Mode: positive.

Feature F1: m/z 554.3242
81.0705 [479] C6H9+
86.0970 [221] C5H12N+
93.0704 [131] C7H9+
95.0499 [94] C6H7O+
95.0860 [235] C7H11+
104.1074 [704] C5H14NO+
107.0860 [159] C8H11+
109.1018 [93] C8H13+
119.0859 [102] C9H11+
121.1016 [139] C9H13+
124.9999 [96] C2H6O4P+
133.1016 [107] C10H13+
135.0807 [96] C9H11O+
149.0965 [99] C10H13O+
184.0735 [999] C5H15NO4P+
276.2691 [251] C19H34N+
279.2798 [272]
554.3218 [100] C29H49NO7P+ precursor
Annotation: Lipid: LPC 21:6 (C29H48NO7P, [M+H]+). RT 9.9 min.

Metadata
Source given for the study: environmental samples
Acquired on: Q Exactive
Preparation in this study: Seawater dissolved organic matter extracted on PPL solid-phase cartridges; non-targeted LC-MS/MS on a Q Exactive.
Extract: PPL solid-phase extraction
Material: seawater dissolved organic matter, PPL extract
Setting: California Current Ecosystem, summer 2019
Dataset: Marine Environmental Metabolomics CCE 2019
